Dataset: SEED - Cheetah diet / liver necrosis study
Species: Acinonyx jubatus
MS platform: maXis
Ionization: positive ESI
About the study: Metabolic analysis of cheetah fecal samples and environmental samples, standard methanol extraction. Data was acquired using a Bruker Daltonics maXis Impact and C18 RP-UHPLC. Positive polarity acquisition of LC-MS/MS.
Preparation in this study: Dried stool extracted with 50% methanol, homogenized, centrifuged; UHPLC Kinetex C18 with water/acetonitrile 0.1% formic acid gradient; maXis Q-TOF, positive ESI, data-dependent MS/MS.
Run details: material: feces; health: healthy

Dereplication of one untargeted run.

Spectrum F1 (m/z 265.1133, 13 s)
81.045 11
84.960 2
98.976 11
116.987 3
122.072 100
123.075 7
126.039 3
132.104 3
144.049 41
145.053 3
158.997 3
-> [M]+ of Thiamine (C12H17N4OS); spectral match. Cc1ncc(C[n+]2csc(CCO)c2C)c(=N)[nH]1.
Peak assignments: 81.045 C4H5N2+; 122.072 C6H8N3+; 126.039 C6H8NS+; 144.049 C6H10NOS+

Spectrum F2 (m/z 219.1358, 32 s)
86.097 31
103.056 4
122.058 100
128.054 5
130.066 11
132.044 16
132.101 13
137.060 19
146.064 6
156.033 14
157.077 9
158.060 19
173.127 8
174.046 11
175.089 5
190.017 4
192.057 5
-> C9H19N2O4+; most likely C9H18N2O4 as [M+H]+. No structure assigned. Confidence 0.98.
Candidates for C9H18N2O4 [M+H]+, with the chance of each: Serylleucine, CC(C)CC(NC(=O)C(N)CO)C(=O)O 12%; none of these 88%
Peak assignments: 86.097 C5H12N+; 103.056 C8H7+; 130.066 C9H8N+ (H11NO4 lost); 132.101 C6H14NO2+ (C3H5NO2 lost); 137.060 C8H9O2+ (CH10N2O2 lost)

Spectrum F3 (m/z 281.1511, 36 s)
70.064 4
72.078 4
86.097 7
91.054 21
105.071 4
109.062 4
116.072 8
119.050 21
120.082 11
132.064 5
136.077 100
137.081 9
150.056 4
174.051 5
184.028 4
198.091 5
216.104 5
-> [M+H]+ of C14H20N2O4. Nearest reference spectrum Tyrosyl-Valine, C(=O)(O)C(NC(=O)C(N)Cc1ccc(O)cc1)C(C)C; the fit is partial, so an isomer is as likely.
Peak assignments: 70.064 C4H8N+; 86.097 C5H12N+; 91.054 C7H7+; 116.072 C5H10NO2+; 119.050 C8H7O+; 136.077 C8H10NO+

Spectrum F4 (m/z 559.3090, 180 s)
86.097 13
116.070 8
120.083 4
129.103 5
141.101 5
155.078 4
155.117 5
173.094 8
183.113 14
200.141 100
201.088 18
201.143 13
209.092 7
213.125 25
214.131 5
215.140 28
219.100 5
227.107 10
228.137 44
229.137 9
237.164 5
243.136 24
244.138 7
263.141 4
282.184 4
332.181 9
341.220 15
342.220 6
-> C24H43N6O9+; most likely C24H42N6O9 as [M+H]+. No structure assigned. Confidence 0.90.
Peak assignments: 86.097 C5H12N+; 116.070 C5H10NO2+; 120.083 C8H10N+; 129.103 C6H13N2O+; 173.094 C7H13N2O3+; 183.113 C9H15N2O2+; 200.141 C9H18N3O2+; 209.092 C10H13N2O3+; 213.125 C10H17N2O3+; 214.131 C8H16N5O2+; 215.140 C10H19N2O3+; 237.164 C18H21+; 263.141 C14H19N2O3+

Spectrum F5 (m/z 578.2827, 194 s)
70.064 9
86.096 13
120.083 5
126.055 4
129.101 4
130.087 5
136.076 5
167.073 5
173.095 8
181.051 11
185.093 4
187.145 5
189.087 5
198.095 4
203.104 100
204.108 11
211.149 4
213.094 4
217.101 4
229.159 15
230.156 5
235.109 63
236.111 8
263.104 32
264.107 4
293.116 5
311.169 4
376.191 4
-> C27H40N5O9+; most likely C27H39N5O9 as [M+H]+. No structure assigned. Confidence 0.95.
Candidates for C27H39N5O9 [M+H]+, with the chance of each: CC(C)CC(NC(=O)C(Cc1ccccc1)NC(=O)C(N)CC(=O)O)C(=O)N1CCCC1C(=O)NC(CO)C(=O)O (in silico) 11%; CCC(C)C(NC(=O)C(Cc1ccccc1)NC(=O)C(N)CC(=O)O)C(=O)N1CCCC1C(=O)NC(CO)C(=O)O (in silico) 7%; none of these 82%
Peak assignments: 70.064 C4H8N+; 86.096 C5H12N+; 130.087 C6H12NO2+; 136.076 C8H10NO+; 173.095 C7H13N2O3+; 185.093 C8H13N2O3+; 187.145 C9H19N2O2+; 203.104 C8H15N2O4+; 230.156 C15H20NO+; 235.109 C12H15N2O3+; 263.104 C13H15N2O4+

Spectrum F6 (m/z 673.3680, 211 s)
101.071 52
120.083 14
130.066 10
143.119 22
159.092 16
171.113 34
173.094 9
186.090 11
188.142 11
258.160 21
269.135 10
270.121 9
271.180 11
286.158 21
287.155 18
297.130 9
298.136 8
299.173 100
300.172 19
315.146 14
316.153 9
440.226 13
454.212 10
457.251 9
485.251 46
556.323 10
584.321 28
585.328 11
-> C32H49N8O8+; most likely C32H48N8O8 as [M+H]+. No structure assigned. Confidence 0.93.
Candidates for C32H48N8O8 [M+H]+, with the chance of each: CC(C)CC(NC(=O)CN)C(=O)NC(CCC(N)=O)C(=O)NC(Cc1c[nH]c2ccccc12)C(=O)NC(C(=O)NC(C)C(=O)O)C(C)C (in silico) 10%; none of these 90%
Peak assignments: 101.071 C4H9N2O+; 130.066 C9H8N+; 143.119 C7H15N2O+; 159.092 C10H11N2+; 171.113 C8H15N2O2+; 173.094 C7H13N2O3+; 188.142 C8H18N3O2+; 300.172 C17H22N3O2+; 556.323 C28H42N7O5+; 584.321 C29H42N7O6+ (C3H7NO2 lost)

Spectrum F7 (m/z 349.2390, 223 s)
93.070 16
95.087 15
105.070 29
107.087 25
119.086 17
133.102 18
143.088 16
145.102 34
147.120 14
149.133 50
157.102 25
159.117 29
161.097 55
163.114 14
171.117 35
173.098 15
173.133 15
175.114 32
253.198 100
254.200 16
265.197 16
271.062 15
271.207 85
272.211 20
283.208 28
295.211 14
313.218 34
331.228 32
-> C21H33O4+; most likely C21H32O4 as [M+H]+. No structure assigned. Likely class: Steroids and steroid derivatives. Confidence 0.80.
Candidates for C21H32O4 [M+H]+, with the chance of each: CC(=O)C1(O)CCC2C3CCC4CC(O)CCC4(C)C3C(=O)CC21C 44%; Alfadolone, CC12CC(=O)C3C(CCC4CC(O)CCC43C)C1CCC2C(=O)CO 30%; CC(=O)C1(O)CCC2C3CC(=O)C4CC(O)CCC4(C)C3CCC21C 6%; none of these 20%
Peak assignments: 93.070 C7H9+; 95.087 C7H11+; 105.070 C8H9+; 107.087 C8H11+; 119.086 C9H11+; 133.102 C10H13+; 143.088 C11H11+; 145.102 C11H13+; 149.133 C11H17+; 157.102 C12H13+; 159.117 C12H15+; 161.097 C11H13O+; 163.114 C11H15O+; 171.117 C13H15+; 173.098 C12H13O+; 173.133 C13H17+; 175.114 C12H15O+; 253.198 C19H25+ (C2H8O4 lost); 265.197 C20H25+ (CH8O4 lost); 271.207 C19H27O+ (C2H6O3 lost); 283.208 C20H27O+ (CH6O3 lost); 313.218 C21H29O2+ (2 H2O lost); 331.228 C21H31O3+ (H2O lost)

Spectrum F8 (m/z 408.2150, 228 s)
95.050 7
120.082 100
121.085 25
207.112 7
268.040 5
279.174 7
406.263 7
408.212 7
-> C20H30N3O6+; most likely C20H29N3O6 as [M+H]+. No structure assigned. Likely class: Carboxylic acids and derivatives. Confidence 0.95.
Peak assignments: 95.050 C6H7O+; 120.082 C8H10N+; 207.112 C11H15N2O2+; 279.174 C15H23N2O3+; 408.212 C20H30N3O6+ precursor

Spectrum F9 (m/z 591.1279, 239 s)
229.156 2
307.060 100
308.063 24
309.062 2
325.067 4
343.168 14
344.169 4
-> Composition C32H24NaO10+; not identified further. Likely class: Isoflavonoids. Confidence 0.99.

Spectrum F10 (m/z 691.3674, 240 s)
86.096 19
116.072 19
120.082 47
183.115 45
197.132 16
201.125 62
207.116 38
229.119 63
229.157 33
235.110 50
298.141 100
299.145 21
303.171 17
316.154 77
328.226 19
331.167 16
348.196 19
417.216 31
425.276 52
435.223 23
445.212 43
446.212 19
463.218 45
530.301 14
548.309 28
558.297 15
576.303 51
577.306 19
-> C33H51N6O10+; most likely C33H50N6O10 as [M+H]+. No structure assigned. Likely class: Polypeptides. Confidence 0.98.
Candidates for C33H50N6O10 [M+H]+, with the chance of each: CCC(C)C(NC(=O)C(Cc1ccccc1)NC(=O)C(CO)NC(=O)C(CC(C)C)NC(=O)C(N)CC(=O)O)C(=O)N1CCCC1C(=O)O (in silico) 7%; CCC(C)C(NC(=O)C(N)CC(=O)O)C(=O)NC(CO)C(=O)NC(Cc1ccccc1)C(=O)NC(C(=O)N1CCCC1C(=O)O)C(C)CC (in silico) 4%; none of these 89%
Peak assignments: 86.096 C5H12N+; 116.072 C5H10NO2+; 120.082 C8H10N+; 183.115 C9H15N2O2+; 201.125 C9H17N2O3+; 229.157 C11H21N2O3+; 235.110 C12H15N2O3+; 558.297 C28H40N5O7+; 576.303 C28H42N5O8+

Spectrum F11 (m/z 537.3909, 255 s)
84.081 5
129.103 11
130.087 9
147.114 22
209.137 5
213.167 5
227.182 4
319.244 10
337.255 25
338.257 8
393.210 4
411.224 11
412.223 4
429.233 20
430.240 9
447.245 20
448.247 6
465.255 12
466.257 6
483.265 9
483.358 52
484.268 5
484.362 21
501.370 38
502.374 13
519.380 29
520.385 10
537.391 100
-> C30H53N2O6+; most likely C30H52N2O6 as [M+H]+. No structure assigned. Likely class: Steroids and steroid derivatives. Confidence 0.95.
Candidates for C30H52N2O6 [M+H]+, with the chance of each: Lys-CA, CC(CCC(=O)NC(CCCCN)C(=O)O)C1CCC2C3C(O)CC4CC(O)CCC4(C)C3CC(O)C12C 30%; CC(CCC(=O)NC(CCCCN)C(=O)O)C1CCC2C3CC(O)C4CC(O)CCC4(C)C3CC(O)C12C (in silico) 5%; none of these 65%
Peak assignments: 84.081 C5H10N+; 129.103 C6H13N2O+; 130.087 C6H12NO2+; 147.114 C6H15N2O2+; 209.137 C9H21O5+; 213.167 C16H21+; 227.182 C17H23+; 483.358 C30H47N2O3+ (3 H2O lost); 501.370 C30H49N2O4+ (2 H2O lost); 519.380 C30H51N2O5+ (H2O lost); 537.391 C30H53N2O6+ precursor

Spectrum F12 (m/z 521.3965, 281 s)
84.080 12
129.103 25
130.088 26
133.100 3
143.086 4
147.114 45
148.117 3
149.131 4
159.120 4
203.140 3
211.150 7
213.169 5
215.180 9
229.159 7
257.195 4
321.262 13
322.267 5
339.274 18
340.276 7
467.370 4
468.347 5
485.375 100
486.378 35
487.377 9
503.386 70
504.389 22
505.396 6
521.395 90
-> Neutral formula C30H52N2O5 ([M+H]+); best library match Lys-DCA, SMILES C12(C)CCC(O)CC1CCC1C2CC(O)C2(C)C(C(C)CCC(=O)NC(CCCCN)C(=O)O)CCC12. Could also be Lys-CDCA (CC(CCC(=O)NC(CCCCN)C(=O)O)C1CCC2C3C(O)CC4CC(O)CCC4(C)C3CCC12C).
Peak assignments: 84.080 C5H10N+; 129.103 C6H13N2O+; 130.088 C6H12NO2+; 133.100 C10H13+; 147.114 C6H15N2O2+; 149.131 C6H17N2O2+; 211.150 C16H19+; 215.180 C16H23+; 229.159 C16H21O+; 321.262 C17H37O5+; 467.370 C30H47N2O2+ (3 H2O lost); 485.375 C30H49N2O3+ (2 H2O lost); 503.386 C30H51N2O4+ (H2O lost); 521.395 C30H53N2O5+ precursor

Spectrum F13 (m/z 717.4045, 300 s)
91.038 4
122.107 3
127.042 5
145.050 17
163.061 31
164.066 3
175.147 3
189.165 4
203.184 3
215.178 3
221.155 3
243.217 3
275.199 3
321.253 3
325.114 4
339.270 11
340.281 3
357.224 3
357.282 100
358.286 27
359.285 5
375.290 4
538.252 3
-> Composition C36H61O14+; not identified further. Likely class: Steroids and steroid derivatives. Confidence 0.98.
Peak assignments: 91.038 C3H7O3+; 145.050 C6H9O4+; 163.061 C6H11O5+; 189.165 C14H21+; 339.270 C24H35O+; 357.282 C24H37O2+; 375.290 C24H39O3+

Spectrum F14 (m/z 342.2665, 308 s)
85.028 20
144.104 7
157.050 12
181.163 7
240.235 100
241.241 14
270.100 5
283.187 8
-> Composition C19H36NO4+; not identified further. Likely class: Fatty Acyls. Confidence 1.00.
Peak assignments: 85.028 C4H5O2+; 144.104 C7H14NO2+; 157.050 C7H9O4+; 240.235 C15H30NO+

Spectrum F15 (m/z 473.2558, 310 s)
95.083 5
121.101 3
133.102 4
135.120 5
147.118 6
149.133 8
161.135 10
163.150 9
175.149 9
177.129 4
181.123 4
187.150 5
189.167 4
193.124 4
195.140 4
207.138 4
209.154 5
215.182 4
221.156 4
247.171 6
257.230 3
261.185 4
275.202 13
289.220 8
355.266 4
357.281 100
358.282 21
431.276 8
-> C24H40O7S, seen as [M+H]+. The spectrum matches Ursodeoxycholic acid 3-sulfate, CC(CCC(=O)O)C1CCC2C3C(O)CC4CC(OS(=O)(=O)O)CCC4(C)C3CCC12C (MSI level 2). Compound class: Lipids and lipid-like molecules > Steroids and steroid derivatives.
Peak assignments: 121.101 C9H13+; 133.102 C10H13+; 147.118 C11H15+; 149.133 C11H17+; 163.150 C12H19+; 175.149 C13H19+; 177.129 C12H17O+; 181.123 C11H17O2+; 187.150 C14H19+; 193.124 C12H17O2+; 195.140 C12H19O2+; 207.138 C13H19O2+; 209.154 C13H21O2+; 247.171 C16H23O2+; 261.185 C17H25O2+; 275.202 C18H27O2+; 357.281 C21H41O2S+

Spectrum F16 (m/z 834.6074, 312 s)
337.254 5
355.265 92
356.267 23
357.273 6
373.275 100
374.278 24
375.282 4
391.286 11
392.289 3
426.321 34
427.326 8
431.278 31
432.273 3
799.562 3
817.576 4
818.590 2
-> Composition C48H84NO10+; not identified further. Likely class: Steroids and steroid derivatives. Confidence 0.97.
Peak assignments: 337.254 C24H33O+; 355.265 C24H35O2+; 373.275 C24H37O3+; 391.286 C24H39O4+

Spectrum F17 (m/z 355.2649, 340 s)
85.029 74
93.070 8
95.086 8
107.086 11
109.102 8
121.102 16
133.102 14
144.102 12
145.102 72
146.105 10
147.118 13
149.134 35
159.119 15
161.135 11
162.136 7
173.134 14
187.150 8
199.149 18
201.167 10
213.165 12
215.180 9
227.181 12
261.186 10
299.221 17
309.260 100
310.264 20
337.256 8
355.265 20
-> Composition C24H35O2+; not identified further. Likely class: Steroids and steroid derivatives. May be an in-source fragment. Confidence 1.00.
Peak assignments: 85.029 C4H5O2+; 93.070 C7H9+; 95.086 C7H11+; 107.086 C8H11+; 109.102 C8H13+; 121.102 C9H13+; 133.102 C10H13+; 145.102 C11H13+; 147.118 C11H15+; 149.134 C11H17+; 159.119 C12H15+; 161.135 C12H17+; 173.134 C13H17+; 187.150 C14H19+; 199.149 C15H19+; 201.167 C15H21+; 213.165 C16H21+; 215.180 C16H23+; 227.181 C17H23+; 261.186 C17H25O2+ (C7H10 lost); 309.260 C23H33+ (CH2O2 lost); 337.256 C24H33O+ (H2O lost); 355.265 C24H35O2+ precursor

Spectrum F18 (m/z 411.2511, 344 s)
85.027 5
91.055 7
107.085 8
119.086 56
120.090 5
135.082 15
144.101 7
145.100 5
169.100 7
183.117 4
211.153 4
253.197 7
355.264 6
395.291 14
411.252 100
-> C24H36NaO4+; most likely C24H36O4 as [M+Na]+. No structure assigned. Likely class: Steroids and steroid derivatives. Confidence 0.94.
Candidates for C24H36O4 [M+Na]+, with the chance of each: 3,12-Diketocholanic acid, CC(CCC(=O)O)C1CCC2C3CCC4CC(=O)CCC4(C)C3CC(=O)C12C 45%; 7alpha-hydroxy-3-oxochol-4-en-24-oate, CC(CCC(=O)O)C1CCC2C3C(O)CC4=CC(=O)CCC4(C)C3CCC12C 23%; 3,6-Diketocholanic acid, CC(CCC(=O)O)C1CCC2C3CC(=O)C4CC(=O)CCC4(C)C3CCC12C 8%; none of these 24%
Peak assignments: 85.027 C2H6NaO2+; 91.055 C7H7+; 119.086 C9H11+; 135.082 C9H11O+; 411.252 C24H36NaO4+ precursor

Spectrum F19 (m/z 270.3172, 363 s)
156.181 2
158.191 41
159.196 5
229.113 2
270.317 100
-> Composition C18H40N+; not identified further. Likely class: Organonitrogen compounds. Confidence 0.95.
Candidates for C18H40N [M]+, with the chance of each: Dimethyldioctylammonium, CCCCCCCC[N+](C)(C)CCCCCCCC 47%; none of these 53%
Peak assignments: 158.191 C10H24N+; 270.317 C18H40N+ precursor

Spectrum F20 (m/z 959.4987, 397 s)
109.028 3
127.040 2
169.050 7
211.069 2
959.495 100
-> C49H76NaO17+; most likely C49H76O17 as [M+Na]+. No structure assigned. Another ion of the same compound would help confirm this. Confidence 0.91.
Peak assignments: 127.040 C6H7O3+; 169.050 C8H9O4+; 959.495 C49H76NaO17+ precursor

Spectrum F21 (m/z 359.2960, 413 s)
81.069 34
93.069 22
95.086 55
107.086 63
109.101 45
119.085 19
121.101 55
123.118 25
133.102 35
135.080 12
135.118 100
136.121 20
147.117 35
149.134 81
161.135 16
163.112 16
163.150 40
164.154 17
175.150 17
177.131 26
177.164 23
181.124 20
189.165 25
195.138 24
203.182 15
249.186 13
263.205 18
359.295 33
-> Composition C24H39O2+; not identified further. Confidence 1.00.
Peak assignments: 81.069 C6H9+; 93.069 C7H9+; 95.086 C7H11+; 107.086 C8H11+; 109.101 C8H13+; 119.085 C9H11+; 121.101 C9H13+; 123.118 C9H15+; 133.102 C10H13+; 135.080 C9H11O+; 135.118 C10H15+; 147.117 C11H15+; 149.134 C11H17+; 161.135 C12H17+; 163.112 C11H15O+; 163.150 C12H19+; 175.150 C13H19+; 177.164 C13H21+; 181.124 C11H17O2+; 189.165 C14H21+; 195.138 C12H19O2+; 203.182 C15H23+; 249.186 C16H25O2+; 359.295 C24H39O2+ precursor

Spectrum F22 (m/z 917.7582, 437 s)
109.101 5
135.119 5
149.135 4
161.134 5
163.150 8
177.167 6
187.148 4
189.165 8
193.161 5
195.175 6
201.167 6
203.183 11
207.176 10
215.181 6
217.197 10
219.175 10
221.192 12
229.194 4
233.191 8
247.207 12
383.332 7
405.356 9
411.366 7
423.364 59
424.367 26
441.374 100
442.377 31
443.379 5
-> Composition C60H101O6+; not identified further. Confidence 0.97.
Peak assignments: 109.101 C8H13+; 135.119 C10H15+; 149.135 C11H17+; 161.134 C12H17+; 163.150 C12H19+; 177.167 C13H21+; 189.165 C14H21+; 193.161 C13H21O+; 195.175 C13H23O+; 201.167 C15H21+; 203.183 C15H23+; 207.176 C14H23O+; 215.181 C16H23+; 217.197 C16H25+; 219.175 C15H23O+; 221.192 C15H25O+; 229.194 C17H25+; 233.191 C16H25O+; 247.207 C17H27O+; 383.332 C27H43O+; 411.366 C29H47O+; 423.364 C30H47O+; 441.374 C30H49O2+

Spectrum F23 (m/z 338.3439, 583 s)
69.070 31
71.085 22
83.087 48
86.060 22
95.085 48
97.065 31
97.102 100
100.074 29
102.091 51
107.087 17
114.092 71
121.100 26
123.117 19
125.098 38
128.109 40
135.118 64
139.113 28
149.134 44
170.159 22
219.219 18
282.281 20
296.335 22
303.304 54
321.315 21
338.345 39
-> Tentative: FA 22:1 amide (C22H43NO, [M+H]+).
Peak assignments: 69.070 C5H9+; 71.085 C5H11+; 83.087 C6H11+; 86.060 C4H8NO+; 95.085 C7H11+; 97.065 C6H9O+; 97.102 C7H13+; 100.074 C5H10NO+; 107.087 C8H11+; 114.092 C6H12NO+; 121.100 C9H13+; 123.117 C9H15+; 125.098 C8H13O+; 128.109 C7H14NO+; 135.118 C10H15+; 139.113 C9H15O+; 149.134 C11H17+; 303.304 C22H39+ (H2O + NH3 lost); 321.315 C22H41O+ (NH3 lost); 338.345 C22H44NO+ precursor
